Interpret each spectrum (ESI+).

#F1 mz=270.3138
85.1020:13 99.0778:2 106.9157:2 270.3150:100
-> Ion formula C18H40N+; adduct and structure open. Eluted at 9.9 min.
Annotated peaks: 270.3150 = C18H40N+ (precursor); 85.1020 = C6H13+

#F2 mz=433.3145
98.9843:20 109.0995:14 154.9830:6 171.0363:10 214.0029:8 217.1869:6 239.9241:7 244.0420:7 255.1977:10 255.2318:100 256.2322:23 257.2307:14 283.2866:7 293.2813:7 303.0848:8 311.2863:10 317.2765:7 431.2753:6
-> Unknown. Eluted at 7.4 min.

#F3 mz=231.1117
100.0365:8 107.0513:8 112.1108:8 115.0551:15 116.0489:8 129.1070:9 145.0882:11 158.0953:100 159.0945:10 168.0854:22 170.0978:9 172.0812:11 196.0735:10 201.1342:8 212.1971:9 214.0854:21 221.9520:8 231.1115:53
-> Ion formula C13H15N2O2+; adduct and structure open. Eluted at 2.2 min.
Chance of each structure for C13H14N2O2 [M+H]+: Tetrahydroharman-3-carboxylic acid, CC1NC(C(=O)O)Cc2c1[nH]c1ccccc21 0.18; CC1Cc2c([nH]c3ccccc23)C(C(=O)O)N1 0.03; not listed 0.79
Annotated peaks: 231.1115 = C13H15N2O2+ (precursor); 214.0854 = C13H12NO2+ (NH3 lost); 196.0735 = C13H10NO+ (H2O + NH3 lost); 158.0953 = C11H12N+ (C2H3NO2 lost); 116.0489 = C8H6N+

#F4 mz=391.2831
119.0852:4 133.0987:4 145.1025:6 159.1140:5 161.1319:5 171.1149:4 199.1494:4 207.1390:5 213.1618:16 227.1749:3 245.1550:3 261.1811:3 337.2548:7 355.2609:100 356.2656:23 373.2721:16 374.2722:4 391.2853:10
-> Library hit: cholic acid; C24H40O5; [M+H-H2O]+; C(CC(=O)O)C(C)C1CCC2C3C(O)CC4CC(O)CCC4(C)C3CC(O)C12C. The spectrum does not separate it from 1beta,3alpha,7alpha-Trihydroxy-5beta-cholan-24-oic Acid (CC(CCC(=O)O)C1CCC2C3C(O)CC4CC(O)CC(O)C4(C)C3CCC12C). Eluted at 4.7 min.
Annotated peaks: 391.2853 = C24H39O4+ (precursor); 355.2609 = C24H35O2+ (2 H2O lost); 213.1618 = C16H21+; 171.1149 = C13H15+; 161.1319 = C12H17+; 119.0852 = C9H11+

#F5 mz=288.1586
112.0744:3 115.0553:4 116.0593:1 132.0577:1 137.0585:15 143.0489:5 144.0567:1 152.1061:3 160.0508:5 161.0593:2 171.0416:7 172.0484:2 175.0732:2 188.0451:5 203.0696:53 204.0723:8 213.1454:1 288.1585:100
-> Ion formula C17H22NO3+; adduct and structure open. Eluted at 4.3 min.
Annotated peaks: 288.1585 = C17H22NO3+ (precursor); 203.0696 = C12H11O3+ (C5H11N lost); 161.0593 = C10H9O2+; 152.1061 = C9H14NO+; 143.0489 = C10H7O+; 137.0585 = C8H9O2+; 112.0744 = C6H10NO+

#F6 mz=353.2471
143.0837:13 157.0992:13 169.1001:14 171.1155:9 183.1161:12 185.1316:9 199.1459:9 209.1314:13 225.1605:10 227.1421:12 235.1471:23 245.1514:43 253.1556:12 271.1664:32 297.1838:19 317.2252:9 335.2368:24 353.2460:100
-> Ion formula C24H33O2+; adduct and structure open. May be an in-source fragment. Eluted at 4.3 min.
Annotated peaks: 353.2460 = C24H33O2+ (precursor); 335.2368 = C24H31O+ (H2O lost); 317.2252 = C24H29+ (2 H2O lost); 297.1838 = C20H25O2+ (C4H8 lost); 271.1664 = C18H23O2+ (C6H10 lost); 253.1556 = C18H21O+; 245.1514 = C16H21O2+; 235.1471 = C18H19+; 227.1421 = C16H19O+; 209.1314 = C16H17+; 199.1459 = C15H19+; 185.1316 = C14H17+; 183.1161 = C14H15+; 171.1155 = C13H15+; 169.1001 = C13H13+; 143.0837 = C11H11+

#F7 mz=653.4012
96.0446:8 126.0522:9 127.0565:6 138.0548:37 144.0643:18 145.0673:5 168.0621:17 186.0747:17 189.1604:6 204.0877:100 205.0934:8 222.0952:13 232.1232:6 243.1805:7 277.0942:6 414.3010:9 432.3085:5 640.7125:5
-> Likely formula C34H56N2O10 ([M+H]+, ion C34H57N2O10+). Eluted at 3.8 min.
Chance of each structure for C34H56N2O10 [M+H]+: CC(=O)NC1C(OC2CC3CC(O)CCC3(C)C3CCC4(C)C(C(C)CCC(=O)NCC(=O)O)CCC4C23)OC(CO)C(O)C1O 0.30; CC(=O)NC1C(OC2CCC3(C)C(C2)CC(O)C2C3CCC3(C)C(C(C)CCC(=O)NCC(=O)O)CCC23)OC(CO)C(O)C1O 0.20; not listed 0.50
Annotated peaks: 432.3085 = C26H42NO4+; 414.3010 = C26H40NO3+; 277.0942 = C17H13N2O2+; 222.0952 = C8H16NO6+; 189.1604 = C9H21N2O2+; 186.0747 = C8H12NO4+; 144.0643 = C6H10NO3+; 138.0548 = C7H8NO2+; 96.0446 = C5H6NO+

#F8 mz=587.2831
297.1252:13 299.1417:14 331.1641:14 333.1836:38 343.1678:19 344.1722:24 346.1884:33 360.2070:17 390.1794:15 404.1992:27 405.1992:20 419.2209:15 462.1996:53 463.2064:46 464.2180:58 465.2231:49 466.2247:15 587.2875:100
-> Likely formula C33H38N4O6 ([M+H]+, ion C33H39N4O6+). Eluted at 4.2 min.
Chance of each structure for C33H38N4O6 [M+H]+: C=CC1=C(C)C(Cc2[nH]c(C=c3[nH]c(=CC4=NC(=O)C(C)C4=CC)c(C)c3CCC(=O)O)c(CCC(=O)O)c2C)NC1=O 0.30; not listed 0.70
Annotated peaks: 587.2875 = C33H39N4O6+ (precursor); 463.2064 = C28H31O6+; 462.1996 = C26H28N3O5+; 405.1992 = C21H29N2O6+; 404.1992 = C29H26NO+; 390.1794 = C23H24N3O3+; 360.2070 = C23H26N3O+; 346.1884 = C22H24N3O+; 343.1678 = C24H23O2+; 333.1836 = C23H25O2+; 331.1641 = C18H23N2O4+; 299.1417 = C22H19O+; 297.1252 = C22H17O+

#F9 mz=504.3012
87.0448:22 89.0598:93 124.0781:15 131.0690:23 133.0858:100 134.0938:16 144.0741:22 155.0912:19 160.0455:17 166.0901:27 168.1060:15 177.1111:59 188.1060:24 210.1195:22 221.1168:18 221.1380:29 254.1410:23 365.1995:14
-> Ion formula C21H46NO12+; adduct and structure open. Eluted at 3.8 min.
Annotated peaks: 221.1380 = C10H21O5+; 221.1168 = C13H17O3+; 188.1060 = C12H14NO+; 177.1111 = C8H17O4+; 133.0858 = C6H13O3+; 131.0690 = C6H11O3+; 89.0598 = C4H9O2+; 87.0448 = C4H7O2+

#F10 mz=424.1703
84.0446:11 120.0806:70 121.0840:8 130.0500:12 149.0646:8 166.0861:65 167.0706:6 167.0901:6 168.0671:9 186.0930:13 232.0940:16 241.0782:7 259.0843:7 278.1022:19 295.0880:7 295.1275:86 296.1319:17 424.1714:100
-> Likely formula C19H25N3O8 ([M+H]+, ion C19H26N3O8+). Eluted at 2.3 min.
Chance of each structure for C19H25N3O8 [M+H]+: NC(CCC(=O)NC(CCC(=O)NC(Cc1ccccc1)C(=O)O)C(=O)O)C(=O)O (in silico) 0.17; NC(CCC(=O)NC(CCC(=O)O)C(=O)NC(Cc1ccccc1)C(=O)O)C(=O)O (in silico) 0.03; not listed 0.80
Annotated peaks: 424.1714 = C19H26N3O8+ (precursor); 295.1275 = C14H19N2O5+; 278.1022 = C14H16NO5+; 259.0843 = C17H11N2O+; 167.0706 = C9H11O3+; 166.0861 = C9H12NO2+; 130.0500 = C5H8NO3+; 120.0806 = C8H10N+; 84.0446 = C4H6NO+

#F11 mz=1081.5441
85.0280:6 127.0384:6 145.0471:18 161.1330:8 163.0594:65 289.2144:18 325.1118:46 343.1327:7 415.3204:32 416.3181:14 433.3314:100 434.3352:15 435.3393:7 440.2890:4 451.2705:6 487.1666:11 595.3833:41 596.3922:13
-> Ion formula C51H85O24+; adduct and structure open. Eluted at 4.9 min.
Annotated peaks: 595.3833 = C33H55O9+; 451.2705 = C25H39O7+; 433.3314 = C27H45O4+; 415.3204 = C27H43O3+; 343.1327 = C23H19O3+; 325.1118 = C12H21O10+; 289.2144 = C19H29O2+; 163.0594 = C6H11O5+; 161.1330 = C12H17+; 127.0384 = C6H7O3+; 85.0280 = C4H5O2+

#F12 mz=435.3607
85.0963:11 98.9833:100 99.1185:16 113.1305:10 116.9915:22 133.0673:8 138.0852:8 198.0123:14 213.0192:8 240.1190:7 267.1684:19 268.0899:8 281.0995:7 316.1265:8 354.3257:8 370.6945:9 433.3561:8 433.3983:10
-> Ion formula C24H52O4P+; adduct and structure open. Eluted at 8.2 min.
Chance of each structure for C24H51O4P [M+H]+: Tris(2-ethylhexyl)phosphate, CCCCC(CC)COP(=O)(OCC(CC)CCCC)OCC(CC)CCCC 0.22; didodecyl hydrogen phosphate, CCCCCCCCCCCCOP(=O)(O)OCCCCCCCCCCCC 0.09; trioctyl phosphate, CCCCCCCCOP(=O)(OCCCCCCCC)OCCCCCCCC 0.03; not listed 0.66
Annotated peaks: 98.9833 = H4O4P+

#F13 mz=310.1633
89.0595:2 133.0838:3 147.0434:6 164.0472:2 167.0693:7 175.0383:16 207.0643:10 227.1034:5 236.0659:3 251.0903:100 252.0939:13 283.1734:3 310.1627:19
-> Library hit: Sinapine; C16H24NO5; [M]+; COc1cc(C=CC(=O)OCC[N+](C)(C)C)cc(OC)c1O. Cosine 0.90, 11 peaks. Eluted at 2.5 min.
Annotated peaks: 310.1627 = C16H24NO5+ (precursor); 251.0903 = C13H15O5+ from *CCOC(=O)C=Cc1cc(OC)c(O)c(OC)c1; 207.0643 = C11H11O4+ from *C(=O)C=Cc1cc(OC)c(O)c(OC)c1; 147.0434 = C9H7O2+ coumaroyl acylium

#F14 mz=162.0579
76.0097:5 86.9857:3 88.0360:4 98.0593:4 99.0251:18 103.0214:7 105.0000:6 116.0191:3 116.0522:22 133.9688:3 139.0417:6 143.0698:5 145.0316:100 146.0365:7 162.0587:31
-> Likely formula C6H11NO2S ([M+H]+, ion C6H12NO2S+). Eluted at 0.5 min.
Annotated peaks: 162.0587 = C6H12NO2S+ (precursor); 145.0316 = C6H9O2S+ (NH3 lost); 116.0522 = C5H10NS+ (CH2O2 lost); 105.0000 = C3H5O2S+ (C3H7N lost); 103.0214 = C4H7OS+ (C2H5NO lost); 99.0251 = C5H7S+ (CH5NO2 lost)

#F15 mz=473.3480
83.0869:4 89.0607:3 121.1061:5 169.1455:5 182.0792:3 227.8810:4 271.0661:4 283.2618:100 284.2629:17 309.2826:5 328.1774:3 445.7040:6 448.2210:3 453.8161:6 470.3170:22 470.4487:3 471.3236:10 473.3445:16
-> Ion formula C26H49O7+; adduct and structure open. This ion alone may not settle the call. Eluted at 7.5 min.
Annotated peaks: 473.3445 = C26H49O7+ (precursor); 283.2618 = C18H35O2+

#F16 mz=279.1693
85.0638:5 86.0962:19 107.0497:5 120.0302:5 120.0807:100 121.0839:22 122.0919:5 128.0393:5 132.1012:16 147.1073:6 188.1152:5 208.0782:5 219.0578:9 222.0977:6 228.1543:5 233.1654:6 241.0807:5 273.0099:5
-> Likely formula C15H22N2O3 ([M+H]+, ion C15H23N2O3+). Likely class: Carboxylic acids and derivatives. Eluted at 2.6 min.
Annotated peaks: 233.1654 = C14H21N2O+ (CH2O2 lost); 132.1012 = C6H14NO2+; 120.0807 = C8H10N+; 107.0497 = C7H7O+; 86.0962 = C5H12N+; 85.0638 = C5H9O+

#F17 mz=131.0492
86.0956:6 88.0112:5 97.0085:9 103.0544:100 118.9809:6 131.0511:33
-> Ion formula C9H7O+; adduct and structure open. Eluted at 0.7 min.
Chance of each structure for C9H8O2 [M+H-H2O]+: Cinnamic acid, O=C(O)C=Cc1ccccc1 0.28; not listed 0.72
Annotated peaks: 103.0544 = C8H7+ (CO lost)

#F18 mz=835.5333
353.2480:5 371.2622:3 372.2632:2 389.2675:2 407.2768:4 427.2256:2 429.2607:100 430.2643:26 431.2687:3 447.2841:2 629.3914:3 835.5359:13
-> Ion formula C48H76NaO10+; adduct and structure open. Eluted at 4.4 min.
Annotated peaks: 835.5359 = C48H76NaO10+ (precursor); 353.2480 = C24H33O2+

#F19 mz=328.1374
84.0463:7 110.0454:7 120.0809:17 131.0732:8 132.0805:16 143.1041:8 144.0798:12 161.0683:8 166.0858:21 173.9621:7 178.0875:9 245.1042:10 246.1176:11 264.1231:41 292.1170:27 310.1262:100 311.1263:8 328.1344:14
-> Likely formula C15H21NO7 ([M+H]+, ion C15H22NO7+). Likely class: Carboxylic acids and derivatives. Eluted at 0.7 min.
Annotated peaks: 328.1344 = C15H22NO7+ (precursor); 310.1262 = C15H20NO6+ (H2O lost); 292.1170 = C15H18NO5+ (2 H2O lost); 264.1231 = C14H18NO4+ (CH2O2 + H2O lost); 166.0858 = C9H12NO2+; 144.0798 = C10H10N+; 132.0805 = C9H10N+; 120.0809 = C8H10N+; 110.0454 = C2H8NO4+

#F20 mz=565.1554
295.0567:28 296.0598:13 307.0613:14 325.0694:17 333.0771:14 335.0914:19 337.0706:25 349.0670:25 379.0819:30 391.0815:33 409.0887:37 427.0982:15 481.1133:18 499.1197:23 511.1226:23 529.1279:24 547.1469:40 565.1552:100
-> [M+H]+ of C26H28O14. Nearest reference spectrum Isoschaftoside, O=c1cc(-c2ccc(O)cc2)oc2c(C3OC(CO)C(O)C(O)C3O)c(O)c(C3OCC(O)C(O)C3O)c(O)c12; the fit is partial, so an isomer is as likely. Alternative with the same formula: Schaftoside (O=c1cc(-c2ccc(O)cc2)oc2c(C3OCC(O)C(O)C3O)c(O)c(C3OC(CO)C(O)C(O)C3O)c(O)c12). Eluted at 2.7 min.
Annotated peaks: 565.1552 = C26H29O14+ (precursor); 547.1469 = C26H27O13+ (H2O lost); 529.1279 = C26H25O12+ (2 H2O lost); 511.1226 = C26H23O11+ (3 H2O lost); 499.1197 = C25H23O11+ (CH6O3 lost); 481.1133 = C25H21O10+ (CH8O4 lost); 427.0982 = C22H19O9+; 337.0706 = C19H13O6+; 335.0914 = C20H15O5+; 325.0694 = C18H13O6+; 307.0613 = C18H11O5+; 295.0567 = C17H11O5+

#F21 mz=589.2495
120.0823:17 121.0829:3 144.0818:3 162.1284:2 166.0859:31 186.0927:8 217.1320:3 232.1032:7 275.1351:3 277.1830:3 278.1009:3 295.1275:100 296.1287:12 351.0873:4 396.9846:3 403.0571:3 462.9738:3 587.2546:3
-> Ion formula C28H37N4O10+; adduct and structure open. Eluted at 2.1 min.
Annotated peaks: 295.1275 = C14H19N2O5+; 166.0859 = C9H12NO2+

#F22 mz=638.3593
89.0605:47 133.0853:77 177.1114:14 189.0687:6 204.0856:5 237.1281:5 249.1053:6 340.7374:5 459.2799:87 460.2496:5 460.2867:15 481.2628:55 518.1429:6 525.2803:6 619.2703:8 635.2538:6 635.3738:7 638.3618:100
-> Likely formula C26H52O16 ([M+NH4]+, ion C26H56NO16+). Likely class: Organooxygen compounds. Eluted at 2.6 min.
Chance of each structure for C26H52O16 [M+NH4]+: OCCOCCOCCOCCOCCOCCOCCOCCOCCOCCOC1OC(CO)C(O)C(O)C1O (in silico) 0.21; not listed 0.79
Annotated peaks: 638.3618 = C26H56NO16+ (precursor); 460.2867 = C23H42NO8+; 459.2799 = C20H43O11+; 237.1281 = C17H17O+; 204.0856 = C8H14NO5+; 189.0687 = C15H9+; 177.1114 = C8H17O4+; 133.0853 = C6H13O3+; 89.0605 = C4H9O2+

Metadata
Organism: Homo sapiens
MS platform: maXis
Preparation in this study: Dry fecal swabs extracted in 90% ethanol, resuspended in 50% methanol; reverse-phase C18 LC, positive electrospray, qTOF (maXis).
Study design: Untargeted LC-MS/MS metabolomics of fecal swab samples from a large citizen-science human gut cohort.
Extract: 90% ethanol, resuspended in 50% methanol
Clinical group: unhealthy (not otherwise specified)
Material: feces
Study: AmericanGut3K dataset
Tags: Fecal
